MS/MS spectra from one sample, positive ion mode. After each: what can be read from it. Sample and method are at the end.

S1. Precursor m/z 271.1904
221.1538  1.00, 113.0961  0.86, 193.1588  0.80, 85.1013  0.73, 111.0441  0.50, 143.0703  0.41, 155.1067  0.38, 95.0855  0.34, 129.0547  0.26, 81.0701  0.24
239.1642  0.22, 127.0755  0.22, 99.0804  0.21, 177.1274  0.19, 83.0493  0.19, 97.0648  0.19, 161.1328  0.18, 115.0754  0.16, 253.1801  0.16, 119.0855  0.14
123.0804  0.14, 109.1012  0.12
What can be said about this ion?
C15H27O4+; most likely C15H26O4 as [M+H]+. No structure assigned. (p = 0.98). Elutes at 7.6 min.
Peak formulas, by exact mass: 81.0701 C6H9+ | 83.0493 C5H7O+ | 85.1013 C6H13+ | 95.0855 C7H11+ | 97.0648 C6H9O+ | 99.0804 C6H11O+ | 109.1012 C8H13+ | 111.0441 C6H7O2+ | 113.0961 C7H13O+ | 115.0754 C6H11O2+ | 119.0855 C9H11+ | 123.0804 C8H11O+ | 127.0755 C7H11O2+ | 129.0547 C6H9O3+ | 143.0703 C7H11O3+ | 155.1067 C9H15O2+ | 161.1328 C12H17+ | 177.1274 C12H17O+ (loss of C3H10O3) | 193.1588 C13H21O+ (loss of C2H6O3) | 221.1538 C14H21O2+ (loss of CH6O2) | 239.1642 C14H23O3+ (loss of CH4O) | 253.1801 C15H25O3+ (loss of H2O)

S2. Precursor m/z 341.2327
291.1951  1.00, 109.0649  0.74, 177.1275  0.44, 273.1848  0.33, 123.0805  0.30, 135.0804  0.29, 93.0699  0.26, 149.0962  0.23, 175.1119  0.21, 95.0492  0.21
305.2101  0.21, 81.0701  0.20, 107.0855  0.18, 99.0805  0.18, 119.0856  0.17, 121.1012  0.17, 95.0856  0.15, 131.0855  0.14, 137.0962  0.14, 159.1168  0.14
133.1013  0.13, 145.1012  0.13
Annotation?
C19H33O5+; most likely C19H32O5 as [M+H]+. No structure assigned. (p = 0.94). Elutes at 7.6 min.
Peak formulas, by exact mass: 81.0701 C6H9+ | 93.0699 C7H9+ | 95.0492 C6H7O+ | 95.0856 C7H11+ | 99.0805 C6H11O+ | 107.0855 C8H11+ | 109.0649 C7H9O+ | 119.0856 C9H11+ | 121.1012 C9H13+ | 123.0805 C8H11O+ | 131.0855 C10H11+ | 133.1013 C10H13+ | 135.0804 C9H11O+ | 137.0962 C9H13O+ | 145.1012 C11H13+ | 149.0962 C10H13O+ | 159.1168 C12H15+ | 175.1119 C12H15O+ | 177.1275 C12H17O+ | 273.1848 C18H25O2+ (loss of CH8O3) | 291.1951 C18H27O3+ (loss of CH6O2)

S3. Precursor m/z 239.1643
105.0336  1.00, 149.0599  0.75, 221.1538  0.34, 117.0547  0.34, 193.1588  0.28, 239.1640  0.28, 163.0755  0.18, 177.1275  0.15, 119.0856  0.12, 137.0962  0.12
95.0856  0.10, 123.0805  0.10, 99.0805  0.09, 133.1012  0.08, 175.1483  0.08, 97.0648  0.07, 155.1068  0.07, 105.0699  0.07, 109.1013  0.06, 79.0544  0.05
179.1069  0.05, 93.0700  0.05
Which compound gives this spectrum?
Ion formula C14H23O3+; adduct and structure open. (p = 0.97). Elutes at 7.6 min.
Peak formulas, by exact mass: 79.0544 C6H7+ | 93.0700 C7H9+ | 95.0856 C7H11+ | 97.0648 C6H9O+ | 99.0805 C6H11O+ | 105.0336 C7H5O+ | 105.0699 C8H9+ | 109.1013 C8H13+ | 117.0547 C5H9O3+ | 119.0856 C9H11+ | 123.0805 C8H11O+ | 133.1012 C10H13+ | 137.0962 C9H13O+ | 155.1068 C9H15O2+ (loss of C5H8O) | 175.1483 C13H19+ (loss of CH2O2 + H2O) | 177.1275 C12H17O+ (loss of C2H6O2) | 179.1069 C11H15O2+ (loss of C3H8O) | 193.1588 C13H21O+ (loss of CH2O2) | 221.1538 C14H21O2+ (loss of H2O) | 239.1640 C14H23O3+ precursor

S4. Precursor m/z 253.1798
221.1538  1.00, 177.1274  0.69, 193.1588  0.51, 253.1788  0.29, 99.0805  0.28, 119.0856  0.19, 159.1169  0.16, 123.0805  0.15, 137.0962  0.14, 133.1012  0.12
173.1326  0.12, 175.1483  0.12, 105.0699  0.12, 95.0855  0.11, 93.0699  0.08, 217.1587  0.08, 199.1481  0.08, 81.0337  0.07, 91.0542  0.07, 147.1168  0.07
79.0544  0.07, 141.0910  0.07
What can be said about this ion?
Ion formula C15H25O3+; adduct and structure open. (p = 1.00). Elutes at 7.6 min.
Peak formulas, by exact mass: 79.0544 C6H7+ | 81.0337 C5H5O+ | 91.0542 C7H7+ | 93.0699 C7H9+ | 95.0855 C7H11+ | 99.0805 C6H11O+ | 105.0699 C8H9+ | 119.0856 C9H11+ | 123.0805 C8H11O+ | 133.1012 C10H13+ | 137.0962 C9H13O+ | 141.0910 C8H13O2+ | 147.1168 C11H15+ | 159.1169 C12H15+ (loss of C3H10O3) | 173.1326 C13H17+ (loss of C2H8O3) | 175.1483 C13H19+ (loss of C2H6O3) | 177.1274 C12H17O+ (loss of C3H8O2) | 193.1588 C13H21O+ (loss of C2H4O2) | 199.1481 C15H19+ (loss of 3 H2O) | 217.1587 C15H21O+ (loss of 2 H2O) | 221.1538 C14H21O2+ (loss of CH4O) | 253.1788 C15H25O3+ precursor

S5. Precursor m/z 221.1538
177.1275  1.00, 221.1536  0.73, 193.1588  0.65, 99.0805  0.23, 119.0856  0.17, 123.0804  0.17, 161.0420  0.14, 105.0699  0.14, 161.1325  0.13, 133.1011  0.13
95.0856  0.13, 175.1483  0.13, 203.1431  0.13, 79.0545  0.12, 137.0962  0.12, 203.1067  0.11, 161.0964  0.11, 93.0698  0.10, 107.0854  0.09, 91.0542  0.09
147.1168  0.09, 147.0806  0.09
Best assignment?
Ion formula C14H21O2+; adduct and structure open. (p = 1.00). Elutes at 7.6 min.
Peak formulas, by exact mass: 79.0545 C6H7+ | 91.0542 C7H7+ | 93.0698 C7H9+ | 95.0856 C7H11+ | 99.0805 C6H11O+ | 105.0699 C8H9+ | 107.0854 C8H11+ | 119.0856 C9H11+ | 123.0804 C8H11O+ (loss of C6H10O) | 133.1011 C10H13+ (loss of C4H8O2) | 137.0962 C9H13O+ (loss of C5H8O) | 147.0806 C10H11O+ (loss of C4H10O) | 147.1168 C11H15+ (loss of C3H6O2) | 161.0964 C11H13O+ (loss of C3H8O) | 161.1325 C12H17+ (loss of C2H4O2) | 175.1483 C13H19+ (loss of CH2O2) | 177.1275 C12H17O+ (loss of C2H4O) | 193.1588 C13H21O+ (loss of CO) | 203.1431 C14H19O+ (loss of H2O) | 221.1536 C14H21O2+ precursor

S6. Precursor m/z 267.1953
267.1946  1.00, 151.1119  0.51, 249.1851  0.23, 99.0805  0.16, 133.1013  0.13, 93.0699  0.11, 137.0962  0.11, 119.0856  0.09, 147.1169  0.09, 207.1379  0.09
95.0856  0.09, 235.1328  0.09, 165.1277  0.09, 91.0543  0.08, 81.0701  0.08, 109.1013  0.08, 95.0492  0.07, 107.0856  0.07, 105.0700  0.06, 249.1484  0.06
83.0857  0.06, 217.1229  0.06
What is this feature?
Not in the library, but it fragments like 1-methyl-4-(6-methylhept-5-en-2-yl)-2,3-dioxabicyclo[2.2.2]oct-5-ene (CC(C)=CCCC(C)C12C=CC(C)(CC1)OO2) offset by +30.0106 = +CH2O. So [M+H]+ of C16H26O3. The link is tentative. Elutes at 7.6 min.
Peak formulas, by exact mass: 81.0701 C6H9+ | 83.0857 C6H11+ | 91.0543 C7H7+ | 93.0699 C7H9+ | 95.0492 C6H7O+ | 95.0856 C7H11+ | 99.0805 C6H11O+ | 105.0700 C8H9+ | 107.0856 C8H11+ | 109.1013 C8H13+ | 119.0856 C9H11+ | 133.1013 C10H13+ | 137.0962 C9H13O+ | 147.1169 C11H15+ | 151.1119 C10H15O+ | 165.1277 C11H17O+ | 249.1851 C16H25O2+ (loss of H2O) | 267.1946 C16H27O3+ precursor

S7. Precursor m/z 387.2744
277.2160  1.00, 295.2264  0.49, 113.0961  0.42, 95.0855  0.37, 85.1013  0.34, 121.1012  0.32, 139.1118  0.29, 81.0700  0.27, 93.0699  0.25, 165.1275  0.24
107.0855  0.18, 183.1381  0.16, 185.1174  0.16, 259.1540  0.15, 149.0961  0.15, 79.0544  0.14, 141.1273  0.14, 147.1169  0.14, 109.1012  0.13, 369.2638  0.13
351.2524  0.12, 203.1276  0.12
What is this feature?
Ion formula C21H39O6+; adduct and structure open. (p = 0.97). Elutes at 7.6 min.
Peak formulas, by exact mass: 79.0544 C6H7+ | 81.0700 C6H9+ | 85.1013 C6H13+ | 93.0699 C7H9+ | 95.0855 C7H11+ | 107.0855 C8H11+ | 109.1012 C8H13+ | 113.0961 C7H13O+ | 121.1012 C9H13+ | 139.1118 C9H15O+ | 141.1273 C9H17O+ | 147.1169 C11H15+ | 149.0961 C10H13O+ | 165.1275 C11H17O+ | 183.1381 C11H19O2+ | 185.1174 C10H17O3+ | 203.1276 C10H19O4+ | 259.1540 C13H23O5+ | 277.2160 C18H29O2+ | 295.2264 C18H31O3+ (loss of C3H8O3) | 351.2524 C21H35O4+ (loss of 2 H2O) | 369.2638 C21H37O5+ (loss of H2O)

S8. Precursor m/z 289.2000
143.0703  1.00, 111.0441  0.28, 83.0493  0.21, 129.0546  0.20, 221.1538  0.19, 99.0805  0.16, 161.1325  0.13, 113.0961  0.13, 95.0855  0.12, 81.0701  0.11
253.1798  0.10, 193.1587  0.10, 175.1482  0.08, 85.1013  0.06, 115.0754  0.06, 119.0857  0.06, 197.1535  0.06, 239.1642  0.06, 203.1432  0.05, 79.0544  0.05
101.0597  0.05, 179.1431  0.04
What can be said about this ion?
C15H29O5+; most likely C15H28O5 as [M+H]+. No structure assigned. (p = 0.99). Elutes at 7.7 min.
Peak formulas, by exact mass: 79.0544 C6H7+ | 81.0701 C6H9+ | 83.0493 C5H7O+ | 85.1013 C6H13+ | 95.0855 C7H11+ | 99.0805 C6H11O+ | 101.0597 C5H9O2+ | 111.0441 C6H7O2+ | 113.0961 C7H13O+ | 115.0754 C6H11O2+ | 119.0857 C9H11+ | 129.0546 C6H9O3+ | 143.0703 C7H11O3+ | 161.1325 C12H17+ | 175.1482 C13H19+ | 179.1431 C12H19O+ | 193.1587 C13H21O+ (loss of C2H8O4) | 197.1535 C12H21O2+ (loss of C3H8O3) | 203.1432 C14H19O+ (loss of CH10O4) | 221.1538 C14H21O2+ (loss of CH8O3) | 239.1642 C14H23O3+ (loss of CH6O2) | 253.1798 C15H25O3+ (loss of 2 H2O)

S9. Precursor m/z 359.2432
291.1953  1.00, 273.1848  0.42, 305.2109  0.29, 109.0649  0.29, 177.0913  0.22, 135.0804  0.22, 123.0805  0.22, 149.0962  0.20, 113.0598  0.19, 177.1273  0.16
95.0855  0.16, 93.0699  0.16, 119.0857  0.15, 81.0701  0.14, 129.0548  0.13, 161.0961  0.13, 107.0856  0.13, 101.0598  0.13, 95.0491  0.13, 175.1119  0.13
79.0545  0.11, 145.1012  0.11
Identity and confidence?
C19H35O6+; most likely C19H34O6 as [M+H]+. No structure assigned. (p = 0.92). Elutes at 7.8 min.
Peak formulas, by exact mass: 79.0545 C6H7+ | 81.0701 C6H9+ | 93.0699 C7H9+ | 95.0491 C6H7O+ | 95.0855 C7H11+ | 101.0598 C5H9O2+ | 107.0856 C8H11+ | 109.0649 C7H9O+ | 113.0598 C6H9O2+ | 119.0857 C9H11+ | 123.0805 C8H11O+ | 129.0548 C6H9O3+ | 135.0804 C9H11O+ | 145.1012 C11H13+ | 149.0962 C10H13O+ | 161.0961 C11H13O+ | 175.1119 C12H15O+ | 177.0913 C11H13O2+ | 177.1273 C12H17O+ | 273.1848 C18H25O2+ (loss of CH10O4) | 291.1953 C18H27O3+ (loss of CH8O3) | 305.2109 C19H29O3+ (loss of 3 H2O)

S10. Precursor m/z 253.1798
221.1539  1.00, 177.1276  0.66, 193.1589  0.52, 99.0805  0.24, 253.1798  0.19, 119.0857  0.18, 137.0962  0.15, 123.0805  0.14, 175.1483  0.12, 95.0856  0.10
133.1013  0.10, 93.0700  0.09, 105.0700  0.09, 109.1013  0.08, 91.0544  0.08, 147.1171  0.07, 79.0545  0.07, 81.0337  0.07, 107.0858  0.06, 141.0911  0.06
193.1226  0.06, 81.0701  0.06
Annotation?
C15H25O3+; most likely C15H24O3 as [M+H]+. No structure assigned. (p = 0.75). Elutes at 7.8 min.
Peak formulas, by exact mass: 79.0545 C6H7+ | 81.0337 C5H5O+ | 81.0701 C6H9+ | 91.0544 C7H7+ | 93.0700 C7H9+ | 95.0856 C7H11+ | 99.0805 C6H11O+ | 105.0700 C8H9+ | 107.0858 C8H11+ | 109.1013 C8H13+ | 119.0857 C9H11+ | 123.0805 C8H11O+ | 133.1013 C10H13+ | 137.0962 C9H13O+ | 141.0911 C8H13O2+ | 147.1171 C11H15+ | 175.1483 C13H19+ (loss of C2H6O3) | 177.1276 C12H17O+ (loss of C3H8O2) | 193.1226 C12H17O2+ (loss of C3H8O) | 193.1589 C13H21O+ (loss of C2H4O2) | 221.1539 C14H21O2+ (loss of CH4O) | 253.1798 C15H25O3+ precursor

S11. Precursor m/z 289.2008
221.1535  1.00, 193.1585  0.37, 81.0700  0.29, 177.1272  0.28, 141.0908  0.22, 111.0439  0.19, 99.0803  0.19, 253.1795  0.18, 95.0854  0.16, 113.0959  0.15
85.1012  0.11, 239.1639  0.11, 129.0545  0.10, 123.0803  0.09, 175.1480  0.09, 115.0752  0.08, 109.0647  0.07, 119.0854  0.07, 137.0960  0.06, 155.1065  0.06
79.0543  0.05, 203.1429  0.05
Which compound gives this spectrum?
C15H29O5+; most likely C15H28O5 as [M+H]+. No structure assigned. (p = 0.99). Elutes at 7.9 min.
Peak formulas, by exact mass: 79.0543 C6H7+ | 81.0700 C6H9+ | 85.1012 C6H13+ | 95.0854 C7H11+ | 99.0803 C6H11O+ | 109.0647 C7H9O+ | 111.0439 C6H7O2+ | 113.0959 C7H13O+ | 115.0752 C6H11O2+ | 119.0854 C9H11+ | 123.0803 C8H11O+ | 129.0545 C6H9O3+ | 137.0960 C9H13O+ | 141.0908 C8H13O2+ | 155.1065 C9H15O2+ | 175.1480 C13H19+ | 177.1272 C12H17O+ | 193.1585 C13H21O+ (loss of C2H8O4) | 203.1429 C14H19O+ (loss of CH10O4) | 221.1535 C14H21O2+ (loss of CH8O3) | 239.1639 C14H23O3+ (loss of CH6O2) | 253.1795 C15H25O3+ (loss of 2 H2O)

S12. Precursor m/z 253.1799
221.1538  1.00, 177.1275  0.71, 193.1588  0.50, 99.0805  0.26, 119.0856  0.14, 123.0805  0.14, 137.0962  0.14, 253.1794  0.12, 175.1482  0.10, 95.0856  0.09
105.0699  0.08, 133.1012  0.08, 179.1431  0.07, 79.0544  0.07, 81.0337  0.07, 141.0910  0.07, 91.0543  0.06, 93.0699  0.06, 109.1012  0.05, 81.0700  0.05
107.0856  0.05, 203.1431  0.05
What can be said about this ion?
Ion formula C15H25O3+; adduct and structure open. (p = 1.00). Elutes at 7.9 min.
Peak formulas, by exact mass: 79.0544 C6H7+ | 81.0337 C5H5O+ | 81.0700 C6H9+ | 91.0543 C7H7+ | 93.0699 C7H9+ | 95.0856 C7H11+ | 99.0805 C6H11O+ | 105.0699 C8H9+ | 107.0856 C8H11+ | 109.1012 C8H13+ | 119.0856 C9H11+ | 123.0805 C8H11O+ | 133.1012 C10H13+ | 137.0962 C9H13O+ | 141.0910 C8H13O2+ | 175.1482 C13H19+ (loss of C2H6O3) | 177.1275 C12H17O+ (loss of C3H8O2) | 179.1431 C12H19O+ (loss of C3H6O2) | 193.1588 C13H21O+ (loss of C2H4O2) | 203.1431 C14H19O+ (loss of CH6O2) | 221.1538 C14H21O2+ (loss of CH4O) | 253.1794 C15H25O3+ precursor

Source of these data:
Source given for the study: environmental samples
MS platform: Q Exactive
Sample: material: reef seawater dissolved organic matter (PPL extract); extract: solid-phase extraction (PPL); setting: coral reef, Moorea
Title: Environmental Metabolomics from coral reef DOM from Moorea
